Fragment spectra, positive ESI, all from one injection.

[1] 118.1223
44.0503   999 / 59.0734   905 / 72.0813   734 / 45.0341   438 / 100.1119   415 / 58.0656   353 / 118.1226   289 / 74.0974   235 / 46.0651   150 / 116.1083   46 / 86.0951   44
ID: [M+H]+ of N,N-Diethylethanolamine (C6H15NO); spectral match. OCCN(CC)CC. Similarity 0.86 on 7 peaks. tR 79.5 min.
Assigned peaks: 118.1226 C6H16NO+ precursor; 100.1119 C6H14N+ loss of H2O; 72.0813 C4H10N+ loss of C2H6O; 58.0656 C3H8N+ loss of C3H8O; 46.0651 C2H8N+ loss of C4H8O; 45.0341 C2H5O+ loss of C4H11N; 44.0503 C2H6N+ loss of C4H10O

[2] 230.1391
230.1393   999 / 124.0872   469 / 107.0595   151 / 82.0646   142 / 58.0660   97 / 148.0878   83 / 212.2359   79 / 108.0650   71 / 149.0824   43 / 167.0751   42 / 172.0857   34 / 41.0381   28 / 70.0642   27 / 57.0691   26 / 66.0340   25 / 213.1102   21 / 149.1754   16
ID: Ion formula C12H16N5+; adduct and structure open. Likely class: Diazines. Estimated probability 0.94. tR 79.5 min.
Assigned peaks: 230.1393 C12H16N5+ precursor; 172.0857 C10H10N3+ loss of C2H6N2; 149.0824 C7H9N4+ loss of C5H7N; 124.0872 C6H10N3+ loss of C6H6N2; 107.0595 C6H7N2+ loss of C6H9N3; 82.0646 C5H8N+ loss of C7H8N4; 70.0642 C4H8N+ loss of C8H8N4; 66.0340 C4H4N+ loss of C8H12N4; 58.0660 C3H8N+ loss of C9H8N4; 57.0691 C4H9+ loss of C8H7N5; 41.0381 C3H5+ loss of C9H11N5

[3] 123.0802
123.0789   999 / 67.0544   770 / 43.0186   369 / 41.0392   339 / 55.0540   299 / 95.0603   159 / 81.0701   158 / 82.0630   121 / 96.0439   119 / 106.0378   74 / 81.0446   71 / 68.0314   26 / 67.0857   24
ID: C8H11O+; most likely C8H10O as [M+H]+. No structure assigned. Estimated probability 0.91. tR 79.6 min.
Assigned peaks: 123.0789 C8H11O+ precursor; 81.0701 C6H9+ loss of C2H2O; 67.0544 C5H7+ loss of C3H4O; 55.0540 C4H7+ loss of C4H4O; 43.0186 C2H3O+ loss of C6H8; 41.0392 C3H5+ loss of C5H6O
Ranked candidates for C8H10O [M+H]+: 2,3-dimethylphenol, Cc1cccc(O)c1C 0.22; 3,4-Xylenol, Cc1ccc(O)cc1C 0.13; 2,6-Xylenol, Cc1cccc(C)c1O 0.10; 2,4-dimethylphenol, Cc1ccc(O)c(C)c1 0.09; something else 0.46

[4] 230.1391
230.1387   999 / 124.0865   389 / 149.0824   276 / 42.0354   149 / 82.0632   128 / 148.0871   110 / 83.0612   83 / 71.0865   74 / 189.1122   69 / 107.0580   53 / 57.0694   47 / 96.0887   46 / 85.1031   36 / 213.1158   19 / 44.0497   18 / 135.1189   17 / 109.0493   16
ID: Ion formula C12H16N5+; adduct and structure open. Likely class: Diazines. Estimated probability 0.94. tR 79.6 min.
Assigned peaks: 230.1387 C12H16N5+ precursor; 189.1122 C10H13N4+ loss of C2H3N; 149.0824 C7H9N4+ loss of C5H7N; 148.0871 C8H10N3+ loss of C4H6N2; 124.0865 C6H10N3+ loss of C6H6N2; 83.0612 C4H7N2+ loss of C8H9N3; 57.0694 C4H9+ loss of C8H7N5; 44.0497 C2H6N+ loss of C10H10N4

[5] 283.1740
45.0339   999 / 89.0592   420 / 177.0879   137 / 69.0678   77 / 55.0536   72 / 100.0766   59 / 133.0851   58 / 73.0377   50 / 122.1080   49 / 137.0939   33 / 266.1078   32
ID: [M+H]+ of C12H26O7: Hexaethylene glycol, OCCOCCOCCOCCOCCOCCO. Likely class: Organooxygen compounds. Estimated probability 0.94. tR 79.6 min.
Assigned peaks: 133.0851 C6H13O3+ from *CCOCCOCCO; 89.0592 C4H9O2+ from *CCOCCO; 55.0536 C4H7+; 45.0339 C2H5O+
Ranked candidates for C12H26O7 [M+H]+: Hexaethylene glycol, OCCOCCOCCOCCOCCOCCO 0.94; something else 0.06

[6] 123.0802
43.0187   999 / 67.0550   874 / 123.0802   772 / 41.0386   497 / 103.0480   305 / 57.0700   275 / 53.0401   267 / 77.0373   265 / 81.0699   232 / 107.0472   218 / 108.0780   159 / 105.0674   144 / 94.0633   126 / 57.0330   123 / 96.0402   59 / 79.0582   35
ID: Ion formula C8H11O+; adduct and structure open. Estimated probability 0.93. tR 79.7 min.
Assigned peaks: 123.0802 C8H11O+ precursor; 81.0699 C6H9+ loss of C2H2O; 67.0550 C5H7+ loss of C3H4O; 57.0700 C4H9+ loss of C4H2O; 57.0330 C3H5O+ loss of C5H6; 43.0187 C2H3O+ loss of C6H8; 41.0386 C3H5+ loss of C5H6O

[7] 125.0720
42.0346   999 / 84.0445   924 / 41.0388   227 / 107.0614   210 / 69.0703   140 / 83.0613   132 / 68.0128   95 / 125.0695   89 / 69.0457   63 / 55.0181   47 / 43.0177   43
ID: Ion formula C6H9N2O+; adduct and structure open. Estimated probability 0.91. tR 79.7 min.
Assigned peaks: 125.0695 C6H9N2O+ precursor; 84.0445 C4H6NO+ loss of C2H3N; 69.0703 C5H9+ loss of CN2O; 68.0128 C3H2NO+ loss of C3H7N; 55.0181 C3H3O+ loss of C3H6N2; 43.0177 C2H3O+ loss of C4H6N2; 42.0346 C2H4N+ loss of C4H5NO; 41.0388 C3H5+ loss of C3H4N2O

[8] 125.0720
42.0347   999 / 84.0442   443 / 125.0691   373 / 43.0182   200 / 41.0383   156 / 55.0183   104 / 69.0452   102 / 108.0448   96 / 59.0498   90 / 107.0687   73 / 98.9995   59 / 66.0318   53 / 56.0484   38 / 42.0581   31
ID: Ion formula C6H9N2O+; adduct and structure open. Estimated probability 0.91. tR 79.7 min.
Assigned peaks: 108.0448 C6H6NO+ loss of NH3; 84.0442 C4H6NO+ loss of C2H3N; 69.0452 C3H5N2+ loss of C3H4O; 59.0498 C3H7O+ loss of C3H2N2; 55.0183 C3H3O+ loss of C3H6N2; 43.0182 C2H3O+ loss of C4H6N2; 42.0347 C2H4N+ loss of C4H5NO; 41.0383 C3H5+ loss of C3H4N2O

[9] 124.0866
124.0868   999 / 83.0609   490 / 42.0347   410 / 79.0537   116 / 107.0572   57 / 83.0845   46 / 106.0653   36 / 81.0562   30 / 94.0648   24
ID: Ion formula C6H10N3+; adduct and structure open. Estimated probability 1.00. tR 79.7 min.
Assigned peaks: 124.0868 C6H10N3+ precursor; 83.0609 C4H7N2+ loss of C2H3N; 42.0347 C2H4N+ loss of C4H6N2

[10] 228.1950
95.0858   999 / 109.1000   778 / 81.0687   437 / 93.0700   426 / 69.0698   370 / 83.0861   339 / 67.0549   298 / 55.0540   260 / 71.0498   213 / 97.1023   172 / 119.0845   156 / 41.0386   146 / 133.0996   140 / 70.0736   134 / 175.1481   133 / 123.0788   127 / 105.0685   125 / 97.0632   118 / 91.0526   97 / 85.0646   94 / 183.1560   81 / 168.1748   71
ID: Ion formula C13H26NO2+; adduct and structure open. Estimated probability 1.00. tR 79.8 min.
Assigned peaks: 175.1481 C13H19+ loss of 2 H2O + NH3; 168.1748 C11H22N+ loss of C2H4O2; 119.0845 C9H11+ loss of C4H15NO2; 109.1000 C8H13+ loss of C5H13NO2; 95.0858 C7H11+ loss of C6H15NO2; 93.0700 C7H9+ loss of C6H17NO2; 85.0646 C5H9O+ loss of C8H17NO; 83.0861 C6H11+ loss of C7H15NO2; 81.0687 C6H9+ loss of C7H17NO2; 71.0498 C4H7O+ loss of C9H19NO; 69.0698 C5H9+ loss of C8H17NO2; 67.0549 C5H7+ loss of C8H19NO2; 55.0540 C4H7+ loss of C9H19NO2; 41.0386 C3H5+ loss of C10H21NO2

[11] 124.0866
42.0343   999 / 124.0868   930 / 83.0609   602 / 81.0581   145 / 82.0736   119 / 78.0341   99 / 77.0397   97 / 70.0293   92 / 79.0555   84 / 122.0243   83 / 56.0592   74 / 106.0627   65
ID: Ion formula C6H10N3+; adduct and structure open. Estimated probability 1.00. tR 79.8 min.
Assigned peaks: 124.0868 C6H10N3+ precursor; 83.0609 C4H7N2+ loss of C2H3N; 78.0341 C5H4N+ loss of CH6N2; 42.0343 C2H4N+ loss of C4H6N2

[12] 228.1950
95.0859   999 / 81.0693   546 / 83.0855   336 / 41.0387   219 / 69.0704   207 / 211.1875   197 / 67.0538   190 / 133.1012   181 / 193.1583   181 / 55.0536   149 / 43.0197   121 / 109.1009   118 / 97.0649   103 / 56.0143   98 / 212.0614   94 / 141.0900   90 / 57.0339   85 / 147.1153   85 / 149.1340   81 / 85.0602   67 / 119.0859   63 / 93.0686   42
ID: Ion formula C13H26NO2+; adduct and structure open. Estimated probability 1.00. tR 79.8 min.
Assigned peaks: 193.1583 C13H21O+ loss of H2O + NH3; 141.0900 C8H13O2+ loss of C5H13N; 133.1012 C10H13+ loss of C3H13NO2; 119.0859 C9H11+ loss of C4H15NO2; 109.1009 C8H13+ loss of C5H13NO2; 97.0649 C6H9O+ loss of C7H17NO; 95.0859 C7H11+ loss of C6H15NO2; 83.0855 C6H11+ loss of C7H15NO2; 81.0693 C6H9+ loss of C7H17NO2; 69.0704 C5H9+ loss of C8H17NO2; 67.0538 C5H7+ loss of C8H19NO2; 57.0339 C3H5O+ loss of C10H21NO; 55.0536 C4H7+ loss of C9H19NO2; 41.0387 C3H5+ loss of C10H21NO2

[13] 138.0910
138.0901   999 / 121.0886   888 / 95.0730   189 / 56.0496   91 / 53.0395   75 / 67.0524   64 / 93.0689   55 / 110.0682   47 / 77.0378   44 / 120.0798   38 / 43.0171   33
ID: C8H12NO+; most likely C8H11NO as [M+H]+. No structure assigned. Estimated probability 0.73. tR 79.8 min.
Assigned peaks: 138.0901 C8H12NO+ precursor; 121.0886 C8H11N+•; 120.0798 C8H10N+ loss of H2O; 93.0689 C7H9+ loss of CH3NO; 77.0378 C6H5+ loss of C2H7NO; 56.0496 C3H6N+ loss of C5H6O; 53.0395 C4H5+ loss of C4H7NO
Ranked candidates: 2,4,6-Trimethylpyridine 1-oxide, Cc1cc(C)[n+]([O-])c(C)c1 as [M+H]+ 0.25; 1-hydroxy-2,4,5-trimethylpyridin-1-ium, Cc1cc(C)[n+](O)cc1C as [M]+ 0.13; 1-hydroxy-2,3,6-trimethylpyridin-1-ium, Cc1ccc(C)[n+](O)c1C as [M]+ 0.09; 1-hydroxy-2,3,4-trimethylpyridin-1-ium, Cc1cc[n+](O)c(C)c1C as [M]+ 0.07; 2,3,5-trimethyl-1-oxidopyridin-1-ium, Cc1cc(C)c(C)[n+]([O-])c1 as [M+H]+ 0.04; something else 0.42

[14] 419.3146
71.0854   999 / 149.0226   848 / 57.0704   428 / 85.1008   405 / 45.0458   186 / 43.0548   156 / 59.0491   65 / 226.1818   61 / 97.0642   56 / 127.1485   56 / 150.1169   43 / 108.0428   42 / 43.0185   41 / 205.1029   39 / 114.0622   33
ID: [M+H]+ of Bis(3,5,5-trimethylhexyl) phthalate (C26H42O4); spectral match. CC(CCOC(=O)c1ccccc1C(=O)OCCC(C)CC(C)(C)C)CC(C)(C)C Regioisomers cannot be ruled out by MS2. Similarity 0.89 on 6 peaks. tR 79.9 min.
Assigned peaks: 149.0226 C8H5O3+; 127.1485 C9H19+; 85.1008 C6H13+; 71.0854 C5H11+; 57.0704 C4H9+; 43.0548 C3H7+

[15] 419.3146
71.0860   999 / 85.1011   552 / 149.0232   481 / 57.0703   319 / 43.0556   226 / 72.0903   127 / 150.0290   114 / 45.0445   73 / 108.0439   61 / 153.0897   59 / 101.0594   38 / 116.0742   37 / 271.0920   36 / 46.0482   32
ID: C26H43O4+; most likely C26H42O4 as [M+H]+. No structure assigned. Estimated probability 0.96. tR 79.9 min.
Assigned peaks: 153.0897 C9H13O2+; 149.0232 C8H5O3+; 85.1011 C6H13+; 71.0860 C5H11+; 57.0703 C4H9+
Ranked candidates for C26H42O4 [M+H]+: Diisononyl phthalate, CC(C)CCCCCCOC(=O)c1ccccc1C(=O)OCCCCCCC(C)C 0.30; Bis(3,5,5-trimethylhexyl) phthalate, CC(CCOC(=O)c1ccccc1C(=O)OCCC(C)CC(C)(C)C)CC(C)(C)C 0.08; something else 0.62

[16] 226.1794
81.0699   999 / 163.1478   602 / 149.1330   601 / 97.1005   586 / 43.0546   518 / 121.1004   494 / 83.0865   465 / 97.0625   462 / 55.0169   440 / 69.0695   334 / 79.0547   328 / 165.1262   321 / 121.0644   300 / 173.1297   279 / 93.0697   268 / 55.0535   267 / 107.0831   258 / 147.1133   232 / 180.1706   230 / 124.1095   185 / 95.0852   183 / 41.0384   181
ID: Ion formula C13H24NO2+; adduct and structure open. Estimated probability 0.94. tR 79.9 min.
Assigned peaks: 165.1262 C11H17O+ loss of C2H7NO; 163.1478 C12H19+ loss of CH5NO2; 149.1330 C11H17+ loss of C2H7NO2; 121.1004 C9H13+ loss of C4H11NO2; 121.0644 C8H9O+ loss of C5H15NO; 97.1005 C7H13+ loss of C6H11NO2; 95.0852 C7H11+ loss of C6H13NO2; 93.0697 C7H9+ loss of C6H15NO2; 81.0699 C6H9+ loss of C7H15NO2; 79.0547 C6H7+ loss of C7H17NO2; 69.0695 C5H9+ loss of C8H15NO2; 55.0535 C4H7+ loss of C9H17NO2; 55.0169 C3H3O+ loss of C10H21NO; 43.0546 C3H7+ loss of C10H17NO2; 41.0384 C3H5+ loss of C10H19NO2

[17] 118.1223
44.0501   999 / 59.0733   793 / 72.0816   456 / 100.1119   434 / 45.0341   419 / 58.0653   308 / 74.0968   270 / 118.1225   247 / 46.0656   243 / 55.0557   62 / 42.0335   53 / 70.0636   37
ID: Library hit: N,N-Diethylethanolamine; C6H15NO; [M+H]+; CCN(CC)CCO. Class: Organic nitrogen compounds > Organonitrogen compounds. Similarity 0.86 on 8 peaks. tR 80.0 min.
Assigned peaks: 118.1225 C6H16NO+ precursor; 100.1119 C6H14N+ loss of H2O; 74.0968 C4H12N+ loss of C2H4O; 72.0816 C4H10N+ loss of C2H6O; 58.0653 C3H8N+ loss of C3H8O; 46.0656 C2H8N+ loss of C4H8O; 45.0341 C2H5O+ loss of C4H11N; 44.0501 C2H6N+ loss of C4H10O

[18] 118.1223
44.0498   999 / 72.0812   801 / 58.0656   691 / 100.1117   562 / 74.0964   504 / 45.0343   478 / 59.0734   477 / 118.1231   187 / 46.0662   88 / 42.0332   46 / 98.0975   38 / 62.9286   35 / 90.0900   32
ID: [M+H]+, C6H15NO, CCN(CC)CCO, N,N-Diethylethanolamine [level 2]. (Organonitrogen compounds). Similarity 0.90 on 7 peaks. tR 80.1 min.
Assigned peaks: 118.1231 C6H16NO+ precursor; 100.1117 C6H14N+ loss of H2O; 74.0964 C4H12N+ loss of C2H4O; 72.0812 C4H10N+ loss of C2H6O; 58.0656 C3H8N+ loss of C3H8O; 45.0343 C2H5O+ loss of C4H11N; 44.0498 C2H6N+ loss of C4H10O

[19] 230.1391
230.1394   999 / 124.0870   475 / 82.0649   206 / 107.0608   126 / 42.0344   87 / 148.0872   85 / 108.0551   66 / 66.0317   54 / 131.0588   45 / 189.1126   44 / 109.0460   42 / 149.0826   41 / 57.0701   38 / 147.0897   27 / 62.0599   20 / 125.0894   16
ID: Ion formula C12H16N5+; adduct and structure open. Estimated probability 0.94. tR 80.1 min.
Assigned peaks: 230.1394 C12H16N5+ precursor; 189.1126 C10H13N4+ loss of C2H3N; 149.0826 C7H9N4+ loss of C5H7N; 148.0872 C8H10N3+ loss of C4H6N2; 124.0870 C6H10N3+ loss of C6H6N2; 108.0551 C5H6N3+ loss of C7H10N2; 107.0608 C6H7N2+ loss of C6H9N3; 82.0649 C5H8N+ loss of C7H8N4; 57.0701 C4H9+ loss of C8H7N5; 42.0344 C2H4N+ loss of C10H12N4

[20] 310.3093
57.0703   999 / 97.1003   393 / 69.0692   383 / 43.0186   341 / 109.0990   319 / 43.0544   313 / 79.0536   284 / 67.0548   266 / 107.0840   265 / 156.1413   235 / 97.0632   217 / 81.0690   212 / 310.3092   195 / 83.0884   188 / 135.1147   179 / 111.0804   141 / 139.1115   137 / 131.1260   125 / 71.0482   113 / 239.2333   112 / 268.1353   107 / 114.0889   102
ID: Ion formula C20H40NO+; adduct and structure open. Estimated probability 0.94. tR 80.2 min.
Assigned peaks: 310.3092 C20H40NO+ precursor; 139.1115 C9H15O+ loss of C11H25N; 111.0804 C7H11O+ loss of C13H29N; 97.1003 C7H13+; 81.0690 C6H9+; 79.0536 C6H7+; 71.0482 C4H7O+; 69.0692 C5H9+; 67.0548 C5H7+; 57.0703 C4H9+; 43.0544 C3H7+; 43.0186 C2H3O+

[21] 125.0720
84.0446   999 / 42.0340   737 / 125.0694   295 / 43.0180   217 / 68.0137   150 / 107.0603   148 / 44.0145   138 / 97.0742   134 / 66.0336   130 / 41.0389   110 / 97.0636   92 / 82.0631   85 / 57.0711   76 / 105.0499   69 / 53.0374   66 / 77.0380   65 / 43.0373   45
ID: Ion formula C6H9N2O+; adduct and structure open. Estimated probability 0.92. tR 80.2 min.
Assigned peaks: 125.0694 C6H9N2O+ precursor; 107.0603 C6H7N2+ loss of H2O; 84.0446 C4H6NO+ loss of C2H3N; 68.0137 C3H2NO+ loss of C3H7N; 66.0336 C4H4N+ loss of C2H5NO; 43.0180 C2H3O+ loss of C4H6N2; 42.0340 C2H4N+ loss of C4H5NO; 41.0389 C3H5+ loss of C3H4N2O

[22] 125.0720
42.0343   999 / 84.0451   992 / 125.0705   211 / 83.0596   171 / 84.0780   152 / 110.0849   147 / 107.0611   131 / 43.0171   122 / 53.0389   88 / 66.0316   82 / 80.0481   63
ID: Ion formula C6H9N2O+; adduct and structure open. Estimated probability 0.91. tR 80.2 min.
Assigned peaks: 125.0705 C6H9N2O+ precursor; 107.0611 C6H7N2+ loss of H2O; 84.0451 C4H6NO+ loss of C2H3N; 83.0596 C4H7N2+ loss of C2H2O; 53.0389 C4H5+ loss of C2H4N2O; 43.0171 C2H3O+ loss of C4H6N2; 42.0343 C2H4N+ loss of C4H5NO

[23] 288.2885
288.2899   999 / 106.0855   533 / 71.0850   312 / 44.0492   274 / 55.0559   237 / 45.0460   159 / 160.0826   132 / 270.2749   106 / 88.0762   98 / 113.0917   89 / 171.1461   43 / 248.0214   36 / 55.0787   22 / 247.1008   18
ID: Ion formula C17H38NO2+; adduct and structure open. Estimated probability 0.92. tR 80.3 min.
Assigned peaks: 288.2899 C17H38NO2+ precursor; 106.0855 C4H12NO2+ loss of C13H26; 88.0762 C4H10NO+; 71.0850 C5H11+; 44.0492 C2H6N+
Ranked candidates for C17H34O2 [M+NH4]+: Methyl hexadecanoate, CCCCCCCCCCCCCCCC(=O)OC 0.07; FA 17:0, CCCCCCCCCCCCCCCCC(=O)O 0.04; something else 0.89

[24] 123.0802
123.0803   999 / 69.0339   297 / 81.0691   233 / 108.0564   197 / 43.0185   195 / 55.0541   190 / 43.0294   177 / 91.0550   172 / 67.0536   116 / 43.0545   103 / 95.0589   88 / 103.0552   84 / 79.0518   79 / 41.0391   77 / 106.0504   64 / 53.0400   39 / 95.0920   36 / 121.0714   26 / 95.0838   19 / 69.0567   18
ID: Ion formula C8H11O+; adduct and structure open. Estimated probability 0.93. tR 80.3 min.
Assigned peaks: 123.0803 C8H11O+ precursor; 108.0564 C7H8O+•; 91.0550 C7H7+ loss of CH4O; 81.0691 C6H9+ loss of C2H2O; 69.0339 C4H5O+ loss of C4H6; 67.0536 C5H7+ loss of C3H4O; 55.0541 C4H7+ loss of C4H4O; 43.0545 C3H7+ loss of C5H4O; 43.0185 C2H3O+ loss of C6H8; 41.0391 C3H5+ loss of C5H6O

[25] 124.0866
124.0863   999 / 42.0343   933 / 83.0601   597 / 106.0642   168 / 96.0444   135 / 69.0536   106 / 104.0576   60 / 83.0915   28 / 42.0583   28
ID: Ion formula C6H10N3+; adduct and structure open. Estimated probability 1.00. tR 80.3 min.
Assigned peaks: 124.0863 C6H10N3+ precursor; 83.0601 C4H7N2+ loss of C2H3N; 42.0343 C2H4N+ loss of C4H6N2

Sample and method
Organism: Homo sapiens
MS platform: 6545 Q-TOF LC/MS
Study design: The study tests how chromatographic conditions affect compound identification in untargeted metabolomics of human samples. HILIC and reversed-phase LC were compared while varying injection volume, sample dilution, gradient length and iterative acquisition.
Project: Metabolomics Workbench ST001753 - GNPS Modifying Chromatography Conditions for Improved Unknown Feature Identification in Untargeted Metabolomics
Tags: GNPS
